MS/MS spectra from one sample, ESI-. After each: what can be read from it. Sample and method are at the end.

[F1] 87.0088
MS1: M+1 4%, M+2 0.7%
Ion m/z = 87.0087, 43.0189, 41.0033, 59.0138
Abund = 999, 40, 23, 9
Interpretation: Ion formula C3H3O3-; adduct and structure open. Confidence 1.00. RT = 115 s CE 30.
Assigned peaks: 41.0033 C2HO- loss of CH2O2 | 43.0189 C2H3O- loss of CO2 | 59.0138 C2H3O2- loss of CO | 87.0087 C3H3O3- (precursor)

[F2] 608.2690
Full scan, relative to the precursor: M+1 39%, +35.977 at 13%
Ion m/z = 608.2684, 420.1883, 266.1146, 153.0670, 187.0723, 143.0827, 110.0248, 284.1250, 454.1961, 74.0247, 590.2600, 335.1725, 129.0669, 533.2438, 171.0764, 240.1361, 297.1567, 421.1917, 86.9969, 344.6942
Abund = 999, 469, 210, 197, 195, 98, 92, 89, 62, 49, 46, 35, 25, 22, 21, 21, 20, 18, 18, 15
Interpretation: Ion formula C26H38N7O10-; adduct and structure open. Confidence 0.98. RT = 115 s CE 30.
Assigned peaks: 74.0247 C2H4NO2- | 110.0248 C5H4NO2- | 129.0669 C5H9N2O2- | 143.0827 C6H11N2O2- | 153.0670 C7H9N2O2- | 187.0723 C7H11N2O4- | 240.1361 C11H18N3O3- | 266.1146 C12H16N3O4- | 284.1250 C12H18N3O5- | 297.1567 C13H21N4O4- | 335.1725 C16H23N4O4- | 608.2684 C26H38N7O10- (precursor)

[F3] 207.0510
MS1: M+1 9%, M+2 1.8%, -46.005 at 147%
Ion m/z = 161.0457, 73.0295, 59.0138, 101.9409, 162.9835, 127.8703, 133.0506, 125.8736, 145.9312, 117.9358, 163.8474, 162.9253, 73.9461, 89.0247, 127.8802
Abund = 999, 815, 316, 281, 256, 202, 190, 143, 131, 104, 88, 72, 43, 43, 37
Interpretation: Ion formula C7H11O7-; adduct and structure open. Confidence 1.00. RT = 115 s CE 30.
Assigned peaks: 59.0138 C2H3O2- loss of C5H8O5 | 73.0295 C3H5O2- loss of C4H6O5 | 89.0247 C3H5O3- loss of C4H6O4 | 133.0506 C5H9O4- loss of C2H2O3 | 161.0457 C6H9O5- loss of CH2O2

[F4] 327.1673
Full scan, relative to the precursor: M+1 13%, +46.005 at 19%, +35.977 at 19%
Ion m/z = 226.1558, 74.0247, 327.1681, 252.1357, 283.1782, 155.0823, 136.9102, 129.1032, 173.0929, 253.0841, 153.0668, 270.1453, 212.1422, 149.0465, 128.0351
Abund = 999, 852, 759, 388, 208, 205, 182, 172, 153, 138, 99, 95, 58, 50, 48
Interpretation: C14H23N4O5-; most likely C14H24N4O5 as [M-H]-. No structure assigned. Confidence 0.99. RT = 115 s CE 30.
Assigned peaks: 74.0247 C2H4NO2- | 128.0351 C5H6NO3- loss of C9H17N3O2 | 129.1032 C6H13N2O- loss of C8H10N2O4 | 153.0668 C7H9N2O2- loss of C7H14N2O3 | 155.0823 C7H11N2O2- loss of C7H12N2O3 | 173.0929 C7H13N2O3- loss of C7H10N2O2 | 226.1558 C11H20N3O2- loss of C3H3NO3 | 252.1357 C12H18N3O3- loss of C2H5NO2 | 270.1453 C12H20N3O4- loss of C2H3NO | 283.1782 C13H23N4O3- loss of CO2 | 327.1681 C14H23N4O5- (precursor)
Chance of each structure for C14H24N4O5 [M-H]-: CC(C)C(NC(=O)C1CCCN1C(=O)CN)C(=O)NCC(=O)O (in silico) (0.19) | other (0.81)

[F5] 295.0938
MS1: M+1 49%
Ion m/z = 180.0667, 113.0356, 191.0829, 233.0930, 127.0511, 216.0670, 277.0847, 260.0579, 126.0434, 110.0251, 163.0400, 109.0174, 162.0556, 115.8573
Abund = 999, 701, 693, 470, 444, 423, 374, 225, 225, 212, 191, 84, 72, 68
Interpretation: Not annotated. RT = 116 s CE 30.

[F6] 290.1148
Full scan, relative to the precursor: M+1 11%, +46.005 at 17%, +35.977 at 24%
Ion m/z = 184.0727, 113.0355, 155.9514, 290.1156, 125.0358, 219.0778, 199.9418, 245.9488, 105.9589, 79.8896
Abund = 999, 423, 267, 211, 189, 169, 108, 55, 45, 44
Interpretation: C14H16N3O4-; most likely C14H17N3O4 as [M-H]-. No structure assigned. Confidence 0.99. RT = 116 s CE 30.
Assigned peaks: 113.0355 C4H5N2O2- loss of C10H11NO2 | 125.0358 C5H5N2O2- loss of C9H11NO2 | 184.0727 C7H10N3O3- loss of C7H6O | 219.0778 C11H11N2O3- loss of C3H5NO | 290.1156 C14H16N3O4- (precursor)
Chance of each structure for C14H17N3O4 [M-H]-: NC(=O)CCC1NC(=O)C(Cc2ccc(O)cc2)NC1=O (in silico) (0.20) | other (0.80)

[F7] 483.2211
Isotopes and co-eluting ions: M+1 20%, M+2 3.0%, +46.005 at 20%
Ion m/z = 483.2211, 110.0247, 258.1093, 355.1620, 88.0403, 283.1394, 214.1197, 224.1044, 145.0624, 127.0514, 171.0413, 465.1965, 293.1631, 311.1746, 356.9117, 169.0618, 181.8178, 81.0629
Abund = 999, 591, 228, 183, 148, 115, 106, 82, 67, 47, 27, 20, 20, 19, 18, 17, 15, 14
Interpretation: C20H31N6O8-; most likely C20H32N6O8 as [M-H]-. No structure assigned. Confidence 0.98. RT = 116 s CE 30.
Assigned peaks: 88.0403 C3H6NO2- | 110.0247 C5H4NO2- | 127.0514 C5H7N2O2- | 145.0624 C5H9N2O3- | 171.0413 C6H7N2O4- | 214.1197 C9H16N3O3- | 224.1044 C10H14N3O3- | 258.1093 C10H16N3O5- | 283.1394 C11H23O8- | 355.1620 C15H23N4O6- loss of C5H8N2O2 | 483.2211 C20H31N6O8- (precursor)

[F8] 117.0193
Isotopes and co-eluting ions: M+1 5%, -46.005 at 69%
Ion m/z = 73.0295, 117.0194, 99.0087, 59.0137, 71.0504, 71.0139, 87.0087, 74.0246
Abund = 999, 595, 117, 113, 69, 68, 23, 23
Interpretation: Ion formula C4H5O4-; adduct and structure open. Confidence 1.00. RT = 117 s CE 30.
Assigned peaks: 59.0137 C2H3O2- loss of C2H2O2 | 71.0139 C3H3O2- loss of CH2O2 | 73.0295 C3H5O2- loss of CO2 | 99.0087 C4H3O3- loss of H2O | 117.0194 C4H5O4- (precursor)

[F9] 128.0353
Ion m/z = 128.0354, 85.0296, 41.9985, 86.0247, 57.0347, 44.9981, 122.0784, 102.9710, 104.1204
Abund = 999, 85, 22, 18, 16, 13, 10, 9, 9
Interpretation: Ion formula C5H6NO3-; adduct and structure open. Possibly formed in the source. Confidence 1.00. RT = 117 s CE 30.
Assigned peaks: 41.9985 CNO- loss of C4H6O2 | 44.9981 CHO2- loss of C4H5NO | 57.0347 C3H5O- loss of C2HNO2 | 85.0296 C4H5O2- loss of HNCO | 86.0247 C3H4NO2- loss of C2H2O | 128.0354 C5H6NO3- (precursor)

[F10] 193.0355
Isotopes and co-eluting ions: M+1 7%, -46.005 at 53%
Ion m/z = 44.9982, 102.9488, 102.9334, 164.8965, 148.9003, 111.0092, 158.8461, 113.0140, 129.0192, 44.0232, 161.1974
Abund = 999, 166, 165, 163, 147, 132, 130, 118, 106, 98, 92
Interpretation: Ion formula C6H9O7-; adduct and structure open. Confidence 1.00. RT = 118 s CE 30.
Assigned peaks: 44.9982 CHO2- loss of C5H8O5 | 111.0092 C5H3O3- loss of CH6O4 | 129.0192 C5H5O4- loss of CH2O2 + H2O

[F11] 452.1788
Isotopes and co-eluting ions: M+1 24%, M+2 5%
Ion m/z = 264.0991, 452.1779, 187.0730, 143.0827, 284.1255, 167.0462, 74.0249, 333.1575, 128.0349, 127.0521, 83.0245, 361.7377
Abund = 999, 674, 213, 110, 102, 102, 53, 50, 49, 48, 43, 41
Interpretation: Ion formula C19H26N5O8-; adduct and structure open. Confidence 0.99. RT = 118 s CE 30.
Assigned peaks: 74.0249 C2H4NO2- | 83.0245 C3H3N2O- | 127.0521 C5H7N2O2- | 128.0349 C5H6NO3- | 143.0827 C6H11N2O2- | 167.0462 C7H7N2O3- | 187.0730 C7H11N2O4- | 264.0991 C12H14N3O4- loss of C7H12N2O4 | 284.1255 C12H18N3O5- loss of C7H8N2O3 | 333.1575 C16H21N4O4- loss of C3H5NO4 | 452.1779 C19H26N5O8- (precursor)

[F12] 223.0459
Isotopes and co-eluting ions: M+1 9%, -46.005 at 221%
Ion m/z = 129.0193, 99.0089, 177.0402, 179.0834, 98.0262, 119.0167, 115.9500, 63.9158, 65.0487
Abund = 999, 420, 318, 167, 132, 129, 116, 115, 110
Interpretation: Ion formula C7H11O8-; adduct and structure open. Confidence 1.00. RT = 118 s CE 30.
Assigned peaks: 99.0089 C4H3O3- loss of C3H8O5 | 129.0193 C5H5O4- loss of C2H6O4 | 177.0402 C6H9O6- loss of CH2O2

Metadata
Species: Lacticaseibacillus casei
Instrument: Thermo Orbitrap Exploris 120
This injection: time: 2 hours; material: bacterial cells; method: negative ion mode, reversed phase; medium: MRS; dose: 1.5 mM; genotype: wild type; treatment: hydrogen peroxide oxidative stress
Dataset: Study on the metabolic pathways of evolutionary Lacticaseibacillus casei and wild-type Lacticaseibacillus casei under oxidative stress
